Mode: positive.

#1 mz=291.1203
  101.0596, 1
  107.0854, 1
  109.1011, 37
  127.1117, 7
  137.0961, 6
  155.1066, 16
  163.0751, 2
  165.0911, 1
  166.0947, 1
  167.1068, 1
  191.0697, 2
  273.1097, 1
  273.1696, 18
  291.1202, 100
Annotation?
Ion C14H20NaO5+, likely [M+Na]+ of C14H20O5; structure open. Another ion of the same compound would help confirm this. It comes off at 319 s.
Annotated peaks: 291.1202 C14H20NaO5+ (precursor); 191.0697 C11H11O3+ (loss of C3H9NaO2); 163.0751 C10H11O2+ (loss of C4H9NaO3); 155.1066 C9H15O2+ (loss of C5H5NaO3); 137.0961 C9H13O+ (loss of C5H7NaO4); 127.1117 C8H15O+ (loss of C6H5NaO4); 109.1011 C8H13+ (loss of C6H7NaO5)

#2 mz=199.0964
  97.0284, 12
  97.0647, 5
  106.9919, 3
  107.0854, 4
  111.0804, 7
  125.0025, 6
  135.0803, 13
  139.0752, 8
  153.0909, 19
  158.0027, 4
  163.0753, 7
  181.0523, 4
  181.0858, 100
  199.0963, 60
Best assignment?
Ion C10H15O4+, likely [M+H]+ of C10H14O4; structure open. It comes off at 320 s.
Annotated peaks: 199.0963 C10H15O4+ (precursor); 181.0858 C10H13O3+ (loss of H2O); 163.0753 C10H11O2+ (loss of 2 H2O); 153.0909 C9H13O2+ (loss of CH2O2); 139.0752 C8H11O2+ (loss of C2H4O2); 135.0803 C9H11O+ (loss of CH2O2 + H2O); 111.0804 C7H11O+ (loss of C3H4O3); 107.0854 C8H11+ (loss of C2H4O4); 97.0647 C6H9O+ (loss of C4H6O3); 97.0284 C5H5O2+ (loss of C5H10O2)

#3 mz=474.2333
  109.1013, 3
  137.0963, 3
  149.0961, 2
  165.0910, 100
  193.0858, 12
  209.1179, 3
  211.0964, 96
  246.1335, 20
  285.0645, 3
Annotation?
The ion is best explained as C22H36NO10+. It comes off at 321 s.
Annotated peaks: 246.1335 C11H20NO5+; 211.0964 C11H15O4+; 193.0858 C11H13O3+; 165.0910 C10H13O2+

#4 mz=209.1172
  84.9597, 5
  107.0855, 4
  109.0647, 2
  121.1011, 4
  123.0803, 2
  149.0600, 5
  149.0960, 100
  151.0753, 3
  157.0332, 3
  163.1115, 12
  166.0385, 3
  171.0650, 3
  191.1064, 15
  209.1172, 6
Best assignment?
Composition C12H17O3+; not identified further. It comes off at 322 s.
Annotated peaks: 209.1172 C12H17O3+ (precursor); 191.1064 C12H15O2+ (loss of H2O); 163.1115 C11H15O+ (loss of CH2O2); 149.0960 C10H13O+ (loss of C2H4O2); 149.0600 C9H9O2+ (loss of C3H8O)

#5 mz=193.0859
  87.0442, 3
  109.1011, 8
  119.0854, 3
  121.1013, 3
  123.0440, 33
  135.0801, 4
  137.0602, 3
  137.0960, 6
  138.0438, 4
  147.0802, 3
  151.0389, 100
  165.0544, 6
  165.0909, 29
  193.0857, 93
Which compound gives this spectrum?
Composition C11H13O3+; not identified further. It comes off at 322 s.
Annotated peaks: 193.0857 C11H13O3+ (precursor); 165.0909 C10H13O2+ (loss of CO); 165.0544 C9H9O3+ (loss of C2H4); 151.0389 C8H7O3+ (loss of C3H6); 137.0960 C9H13O+ (loss of C2O2); 123.0440 C7H7O2+ (loss of C4H6O); 109.1011 C8H13+ (loss of C3O3)

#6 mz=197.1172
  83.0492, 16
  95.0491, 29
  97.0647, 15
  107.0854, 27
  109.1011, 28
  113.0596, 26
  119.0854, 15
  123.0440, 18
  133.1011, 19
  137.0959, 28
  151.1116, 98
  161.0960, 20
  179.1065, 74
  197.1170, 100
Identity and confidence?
Composition C11H17O3+; not identified further. It comes off at 324 s.
Annotated peaks: 197.1170 C11H17O3+ (precursor); 179.1065 C11H15O2+ (loss of H2O); 161.0960 C11H13O+ (loss of 2 H2O); 151.1116 C10H15O+ (loss of CH2O2); 137.0959 C9H13O+ (loss of C2H4O2); 133.1011 C10H13+ (loss of CH2O2 + H2O); 123.0440 C7H7O2+ (loss of C4H10O); 119.0854 C9H11+ (loss of C2H6O3); 113.0596 C6H9O2+ (loss of C5H8O); 109.1011 C8H13+ (loss of C3H4O3); 107.0854 C8H11+ (loss of C3H6O3); 97.0647 C6H9O+ (loss of C5H8O2); 95.0491 C6H7O+ (loss of C5H10O2); 83.0492 C5H7O+ (loss of C6H10O2)

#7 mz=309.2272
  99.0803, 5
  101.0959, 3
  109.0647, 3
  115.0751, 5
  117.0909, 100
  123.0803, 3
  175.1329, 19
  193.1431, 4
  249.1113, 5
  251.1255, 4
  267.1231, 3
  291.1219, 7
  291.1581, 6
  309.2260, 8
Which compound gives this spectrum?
Ion C15H33O6+, likely [M+H]+ of C15H32O6; structure open. It comes off at 324 s.
Annotated peaks: 309.2260 C15H33O6+ (precursor); 175.1329 C9H19O3+ (loss of C6H14O3); 117.0909 C6H13O2+ (loss of C9H20O4); 115.0751 C6H11O2+ (loss of C9H22O4); 99.0803 C6H11O+
Chance of each structure for C15H32O6 [M+H]+: PPG (5), CC(O)COC(C)COC(C)COC(C)COC(C)CO 0.19; OCCCOCCCOCCCOCCCOCCCO 0.10; CC(O)COCC(C)OC(C)COCC(C)OC(C)CO 0.08; CC(O)COC(C)COCC(C)OCC(C)OCC(C)O 0.05; CC(O)COCC(C)OCC(C)OCC(C)OCC(C)O (in silico) 0.03; not listed 0.55

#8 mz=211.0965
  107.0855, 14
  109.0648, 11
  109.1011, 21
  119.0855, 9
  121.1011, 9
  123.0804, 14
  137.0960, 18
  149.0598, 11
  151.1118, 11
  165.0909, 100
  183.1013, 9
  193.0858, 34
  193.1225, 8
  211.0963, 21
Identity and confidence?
Composition C11H15O4+; not identified further. May be an in-source fragment of scan 3. It comes off at 325 s.
Annotated peaks: 211.0963 C11H15O4+ (precursor); 193.0858 C11H13O3+ (loss of H2O); 183.1013 C10H15O3+ (loss of CO); 165.0909 C10H13O2+ (loss of CH2O2); 149.0598 C9H9O2+ (loss of C2H6O2); 137.0960 C9H13O+ (loss of C2H2O3); 121.1011 C9H13+ (loss of C2H2O4); 119.0855 C9H11+ (loss of C2H4O4); 109.1011 C8H13+ (loss of C3H2O4); 109.0648 C7H9O+ (loss of C4H6O3); 107.0855 C8H11+ (loss of C3H4O4)

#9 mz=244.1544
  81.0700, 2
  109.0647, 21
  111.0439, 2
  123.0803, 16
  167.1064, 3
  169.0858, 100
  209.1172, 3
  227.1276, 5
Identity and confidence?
Composition C12H22NO4+; not identified further. It comes off at 326 s.
Annotated peaks: 227.1276 C12H19O4+ (loss of NH3); 169.0858 C9H13O3+ (loss of C3H9NO); 109.0647 C7H9O+ (loss of C5H13NO3)

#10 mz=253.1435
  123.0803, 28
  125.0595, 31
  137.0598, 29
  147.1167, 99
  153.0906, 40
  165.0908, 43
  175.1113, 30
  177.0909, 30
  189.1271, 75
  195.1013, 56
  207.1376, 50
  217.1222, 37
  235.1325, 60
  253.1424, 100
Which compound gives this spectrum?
Composition C14H21O4+; not identified further. It comes off at 327 s.
Annotated peaks: 253.1424 C14H21O4+ (precursor); 235.1325 C14H19O3+ (loss of H2O); 217.1222 C14H17O2+ (loss of 2 H2O); 207.1376 C13H19O2+ (loss of CH2O2); 195.1013 C11H15O3+ (loss of C3H6O); 189.1271 C13H17O+ (loss of CH2O2 + H2O); 177.0909 C11H13O2+ (loss of C3H8O2); 175.1113 C12H15O+ (loss of C2H6O3); 165.0908 C10H13O2+ (loss of C4H8O2); 153.0906 C9H13O2+ (loss of C5H8O2); 147.1167 C11H15+ (loss of C3H6O4); 137.0598 C8H9O2+ (loss of C6H12O2); 125.0595 C7H9O2+ (loss of C7H12O2)

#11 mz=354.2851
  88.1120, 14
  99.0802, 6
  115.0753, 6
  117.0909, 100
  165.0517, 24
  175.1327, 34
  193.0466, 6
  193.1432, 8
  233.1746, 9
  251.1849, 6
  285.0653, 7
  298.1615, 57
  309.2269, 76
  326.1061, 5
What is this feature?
Ion C17H40NO6+, likely [M+NH4]+ of C17H36O6; structure open. It comes off at 327 s.
Annotated peaks: 309.2269 C15H33O6+ (loss of C2H7N); 251.1849 C12H27O5+ (loss of C5H13NO); 193.1432 C9H21O4+ (loss of C8H19NO2); 175.1327 C9H19O3+ (loss of C8H21NO3); 117.0909 C6H13O2+; 115.0753 C6H11O2+; 99.0802 C6H11O+
Chance of each structure for C17H36O6 [M+NH4]+: CCOCC(C)OCC(C)OCC(C)OCC(C)OCC(C)O 0.43; CCOC(C)COC(C)COC(C)COC(C)COC(C)CO 0.11; CCOCCCOCCCOCCCOCCCOCCCO (in silico) 0.03; not listed 0.43

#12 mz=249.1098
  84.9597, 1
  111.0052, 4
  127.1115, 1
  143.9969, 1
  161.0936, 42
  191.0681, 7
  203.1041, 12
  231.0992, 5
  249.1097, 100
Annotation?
Ion C12H18NaO4+, likely [M+Na]+ of C12H18O4; structure open. It comes off at 328 s.
Annotated peaks: 249.1097 C12H18NaO4+ (precursor); 231.0992 C12H16NaO3+ (loss of H2O); 203.1041 C11H16NaO2+ (loss of CH2O2); 191.0681 C9H12NaO3+ (loss of C3H6O); 161.0936 C9H14NaO+ (loss of C3H4O3); 111.0052 C3H4NaO3+ (loss of C9H14O)

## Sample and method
Acquired on: Q Exactive
Study design: Ocean dissolved organic matter (DOM) from a coastal pier was extracted on PPL sorbent at different sample pH values to optimize extraction. Duplicate extractions at pH 3 to 6 are compared, with blanks included.
Run type: blank
Dataset: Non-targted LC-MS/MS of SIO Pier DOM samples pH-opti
